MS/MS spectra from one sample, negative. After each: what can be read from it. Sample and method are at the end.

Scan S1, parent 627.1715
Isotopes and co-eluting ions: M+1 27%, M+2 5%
weak [0-10%]: 93.035 [C6H5O-],173.046 [C7H9O5-],191.056 [C7H11O6-]
strong [30-70%]: 119.050 [C8H7O-]
very strong [70-100%]: 163.040 [C9H7O3-]
Annotation: Best ion formula, uncertain: C31H31O14-. RT 243 s. Collision energy 60.

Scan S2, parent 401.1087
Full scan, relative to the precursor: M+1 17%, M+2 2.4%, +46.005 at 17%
medium [10-30%]: 72.993 [C2HO3-],99.009 [C4H3O3-],107.050,133.030
strong [30-70%]: 59.014 [C2H3O2-],75.009 [C2H3O3-],85.030 [C4H5O2-],87.009 [C3H3O3-],113.025 [C5H5O3-],151.040 [C8H7O3-],401.110 [C17H21O11- precursor]
very strong [70-100%]: 71.014 [C3H3O2-],249.062 [C9H13O8-],267.072
Annotation: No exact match. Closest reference: 6-(3-benzoyloxy-2-hydroxypropoxy)-3,4,5-trihydroxyoxane-2-carboxylic acid, O=C(OCC(O)COC1OC(C(=O)O)C(O)C(O)C1O)c1ccccc1 ([M-H]- 371.0984), shifted by +30.0106 (+CH2O). Likely C17H22O11, observed as [M-H]-. Treat the relationship as a lead only. RT 252 s. Collision energy 60.

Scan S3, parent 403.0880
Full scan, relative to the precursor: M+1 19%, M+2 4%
weak [0-10%]: 123.009
medium [10-30%]: 68.996,71.014 [C3H3O2-],101.024 [C4H5O3-],107.014,169.014 [C7H5O5-],211.025 [C9H7O6-],271.046 [C11H11O8-]
strong [30-70%]: 59.014 [C2H3O2-],124.017 [C6H4O3-•],125.025 [C6H5O3-],403.088 [C16H19O12- precursor]
very strong [70-100%]: 89.024 [C3H5O3-],251.078 [C9H15O8-]
Annotation: Likely formula C16H20O12 ([M-H]-, ion C16H19O12-). Class: Benzene and substituted derivatives. RT 250 s. Collision energy 60.
Structure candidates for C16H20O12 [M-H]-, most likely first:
  CC(OC1OC(COC(=O)c2cc(O)c(O)c(O)c2)C(O)C(O)C1O)C(=O)O (in silico) (12%)
  none of these (88%)

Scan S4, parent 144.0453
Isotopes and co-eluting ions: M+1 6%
weak [0-10%]: 65.998 [C3NO- (C6H6 lost)],100.933,102.035 [C7H4N- (C2H2O lost)],116.051 [C8H6N- (CO lost)]
very strong [70-100%]: 144.046 [C9H6NO- precursor]
Annotation: Likely formula C9H7NO ([M-H]-, ion C9H6NO-). RT 257 s. Collision energy 60.
Structure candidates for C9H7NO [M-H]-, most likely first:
  Benzoylacetonitrile, N#CCC(=O)c1ccccc1 (29%)
  4-Hydroxyquinoline, Oc1ccnc2ccccc12 (10%)
  none of these (61%)

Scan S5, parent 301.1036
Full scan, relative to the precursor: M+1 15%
medium [10-30%]: 59.014 [C2H3O2-],78.959,96.046 [C5H6NO-],112.040 [C5H6NO2-],122.025 [C6H4NO2-],156.031 [C6H6NO4-],166.014 [C7H4NO4-],234.812,239.104 [C11H15N2O4- (CH2O3 lost)],241.997,255.099 [C11H15N2O5- (CH2O2 lost)]
strong [30-70%]: 195.114 [C10H15N2O2-]
very strong [70-100%]: 116.072 [C5H10NO2-],129.103 [C6H13N2O-]
Annotation: The ion is best explained as C12H17N2O7-. RT 244 s. Collision energy 60.

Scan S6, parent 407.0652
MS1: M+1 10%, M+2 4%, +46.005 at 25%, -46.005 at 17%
weak [0-10%]: 59.014 [C2H3O2-],71.014 [C3H3O2-],80.965 [HO3S-],87.009 [C3H3O3-],123.045 [C7H7O2-],138.971 [C2H3O5S-],165.056 [C9H9O3-]
medium [10-30%]: 79.957
very strong [70-100%]: 96.960 [HO4S-],241.003 [C6H9O8S-]
Annotation: Composition C15H19O11S-; not identified further. RT 238 s. Collision energy 60.

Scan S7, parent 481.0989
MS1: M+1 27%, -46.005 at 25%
medium [10-30%]: 78.011,108.022 [C6H4O2-•],151.004,301.110,463.087 [C21H19O12- (H2O lost)]
strong [30-70%]: 107.014,122.037 [C7H6O2-•],123.009,123.045 [C7H7O2-],124.017 [C6H4O3-•],169.014 [C7H5O5-],313.058
very strong [70-100%]: 125.024 [C6H5O3-],437.110 [C20H21O11- (CO2 lost)]
Annotation: Composition C21H21O13-; not identified further. Class: Organooxygen compounds. RT 249 s. Collision energy 60.

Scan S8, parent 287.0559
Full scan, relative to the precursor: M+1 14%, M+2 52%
medium [10-30%]: 93.035 [C6H5O-],147.045 [C9H7O2-],174.033 [C10H6O3-•]
strong [30-70%]: 83.014 [C4H3O2-],109.030 [C6H5O2-],121.030 [C7H5O2-],125.024 [C6H5O3-],149.024 [C8H5O3-],151.040 [C8H7O3-],159.045 [C10H7O2-],161.025 [C9H5O3-],175.040 [C10H7O3-],201.056 [C12H9O3- (C3H2O3 lost)]
very strong [70-100%]: 137.024 [C7H5O3-]
Annotation: Composition C15H11O6-; not identified further. RT 241 s. Collision energy 60.

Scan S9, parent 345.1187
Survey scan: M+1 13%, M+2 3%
weak [0-10%]: 85.030 [C4H5O2-],88.911
medium [10-30%]: 101.025 [C4H5O3-],113.025 [C5H5O3-],119.035 [C4H7O4-]
strong [30-70%]: 71.014 [C3H3O2-],89.025 [C3H5O3-],119.050 [C8H7O-]
very strong [70-100%]: 59.014 [C2H3O2-]
Annotation: Tentative: Salidroside (C14H20O7, [M+HCOO]-), OCC1OC(OCCc2ccc(O)cc2)C(O)C(O)C1O, or a close isomer. (Organic oxygen compounds > Organooxygen compounds). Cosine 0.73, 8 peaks. RT 244 s. Collision energy 60.

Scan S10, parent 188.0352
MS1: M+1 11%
very strong [70-100%]: 144.046 [C9H6NO- (CO2 lost)]
Annotation: Likely formula C10H7NO3 ([M-H]-, ion C10H6NO3-). RT 256 s. Collision energy 60.
Structure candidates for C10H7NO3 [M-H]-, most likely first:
  Kynurenic acid, O=C(O)c1cc(=O)c2ccccc2[nH]1 (32%)
  5-phenyl-1,2-oxazole-4-carboxylic acid, O=C(O)c1cnoc1-c1ccccc1 (14%)
  5-phenyl-1,2-oxazole-3-carboxylic acid, O=C(O)c1cc(-c2ccccc2)on1 (5%)
  none of these (49%)

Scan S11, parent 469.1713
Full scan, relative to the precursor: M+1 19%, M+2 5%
weak [0-10%]: 136.016,210.054,225.077 [C11H13O5-],361.130 [C19H21O7-]
medium [10-30%]: 67.019 [C4H3O-],109.030 [C6H5O2-],179.035 [C9H7O4-]
strong [30-70%]: 137.024 [C7H5O3-],180.043 [C9H8O4-•],195.066 [C10H11O4-]
very strong [70-100%]: 165.019 [C8H5O4-]
Annotation: Likely formula C22H30O11 ([M-H]-, ion C22H29O11-). RT 257 s. Collision energy 60.
Structure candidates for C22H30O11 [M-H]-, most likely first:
  COc1cc(C(O)C(CO)Oc2c(OC)cc(C(O)C(O)CO)cc2OC)cc(OC)c1O (in silico) (19%)
  none of these (81%)

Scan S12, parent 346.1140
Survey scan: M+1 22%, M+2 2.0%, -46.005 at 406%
weak [0-10%]: 300.108 [C13H18NO7- (CH2O2 lost)]
medium [10-30%]: 123.033 [C6H5NO2-•]
very strong [70-100%]: 138.056 [C7H8NO2-]
Annotation: Composition C14H20NO9-; not identified further. RT 238 s. Collision energy 60.

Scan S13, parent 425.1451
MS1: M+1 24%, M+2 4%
weak [0-10%]: 146.037,179.035 [C9H7O4-],180.043,235.062 [C12H11O5-]
medium [10-30%]: 67.019 [C4H3O-],109.029 [C6H5O2-],138.032 [C7H6O3-•],179.071 [C10H11O3-]
strong [30-70%]: 152.012 [C7H4O4-•],165.019 [C8H5O4-],167.035 [C8H7O4-]
very strong [70-100%]: 137.024 [C7H5O3-],166.027 [C8H6O4-•],181.051 [C9H9O4-]
Annotation: Composition C20H25O10-; not identified further. RT 244 s. Collision energy 60.

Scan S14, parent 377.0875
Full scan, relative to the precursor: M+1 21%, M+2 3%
medium [10-30%]: 72.993 [C2HO3-],81.035 [C5H5O-],83.014 [C4H3O2-],121.030 [C7H5O2-],135.045 [C8H7O2-],163.040 [C9H7O3-],205.051 [C11H9O4-],315.089,331.083 [C17H15O7- (CH2O2 lost)]
strong [30-70%]: 151.040 [C8H7O3-],359.078 [C18H15O8- (H2O lost)],377.088 [C18H17O9- precursor]
very strong [70-100%]: 109.030 [C6H5O2-],123.045 [C7H7O2-]
Annotation: Composition C18H17O9-; not identified further. RT 255 s. Collision energy 60.

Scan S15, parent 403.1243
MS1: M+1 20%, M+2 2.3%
weak [0-10%]: 71.014 [C3H3O2-],78.011,85.029 [C4H5O2-],95.014 [C5H3O2-],149.025 [C8H5O3-],151.004,177.019 [C9H5O4-]
medium [10-30%]: 59.014 [C2H3O2-],107.014,123.009,125.024 [C6H5O3-],169.014 [C7H5O5-]
strong [30-70%]: 124.017 [C6H4O3-•]
very strong [70-100%]: 403.125 [C17H23O11- precursor]
Annotation: Composition C17H23O11-; not identified further. RT 257 s. Collision energy 60.

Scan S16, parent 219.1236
weak [0-10%]: 57.034 [C3H5O-],67.019 [C4H3O-],71.050 [C4H7O-],83.050 [C5H7O-],85.066 [C5H9O-],93.035 [C6H5O-],95.050 [C6H7O-],113.061 [C6H9O2-],115.077 [C6H11O2-],123.082 [C8H11O- (C2H8O4 lost)],125.097 [C8H13O- (C2H6O4 lost)],153.092 [C9H13O2- (CH6O3 lost)]
medium [10-30%]: 173.118 [C9H17O3- (CH2O2 lost)]
very strong [70-100%]: 219.124 [C10H19O5- precursor]
Annotation: Composition C10H19O5-; not identified further. RT 246 s. Collision energy 60.

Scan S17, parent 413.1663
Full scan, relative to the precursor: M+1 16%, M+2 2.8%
medium [10-30%]: 73.029 [C3H5O2-],248.975,357.895
strong [30-70%]: 71.014 [C3H3O2-],87.045 [C4H7O2-],101.024 [C4H5O3-],117.056 [C5H9O3-],251.113 [C10H19O7-]
very strong [70-100%]: 59.014 [C2H3O2-],89.024 [C3H5O3-]
Annotation: Best ion formula, uncertain: C16H29O12-. RT 254 s. Collision energy 60.

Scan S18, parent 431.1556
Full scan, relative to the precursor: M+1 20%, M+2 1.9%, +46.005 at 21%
weak [0-10%]: 85.030 [C4H5O2-],113.024 [C5H5O3-],131.035 [C5H7O4-],191.056 [C7H11O6-]
medium [10-30%]: 73.030 [C3H5O2-],99.009 [C4H3O3-],101.024 [C4H5O3-],119.035 [C4H7O4-],119.050 [C8H7O-],149.045 [C5H9O5-],431.156 [C19H27O11- precursor]
strong [30-70%]: 71.014 [C3H3O2-],89.025 [C3H5O3-]
very strong [70-100%]: 59.014 [C2H3O2-]
Annotation: osmanthuside H, C19H28O11, [M-H]-, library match (level 2). SMILES OCC1(O)COC(OCC2OC(OCCc3ccc(O)cc3)C(O)C(O)C2O)C1O Ambiguous: Darendoside A (OCC1OC(OCCc2ccc(O)cc2)C(OC2OCC(O)(CO)C2O)C(O)C1O) fits too. Class: Organooxygen compounds. RT 256 s. Collision energy 60.

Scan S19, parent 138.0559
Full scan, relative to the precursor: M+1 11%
weak [0-10%]: 71.056,101.973
medium [10-30%]: 94.038
very strong [70-100%]: 123.033 [C6H5NO2-•],138.056 [C7H8NO2- precursor]
Annotation: Likely formula C7H9NO2 ([M-H]-, ion C7H8NO2-). RT 252 s. Collision energy 60.

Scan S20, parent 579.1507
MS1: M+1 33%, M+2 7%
medium [10-30%]: 57.035 [C3H5O-],81.035 [C5H5O-],83.014 [C4H3O2-],95.050 [C6H7O-],97.030 [C5H5O2-],151.040 [C8H7O3-],203.072 [C12H11O3-],205.051 [C11H9O4-]
strong [30-70%]: 125.024 [C6H5O3-],137.024 [C7H5O3-],245.082 [C14H13O4-]
very strong [70-100%]: 109.030 [C6H5O2-],123.045 [C7H7O2-],289.072 [C15H13O6-]
Annotation: Composition C30H27O12-; not identified further. RT 240 s. Collision energy 60.

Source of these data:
Sample origin: Quercus ilex
Mass spectrometer: Thermo Q Exactive Orbitrap
Material: leaf
Method: negative mode
Time: day 12
Treatment: control (watered, not inoculated)
Sample: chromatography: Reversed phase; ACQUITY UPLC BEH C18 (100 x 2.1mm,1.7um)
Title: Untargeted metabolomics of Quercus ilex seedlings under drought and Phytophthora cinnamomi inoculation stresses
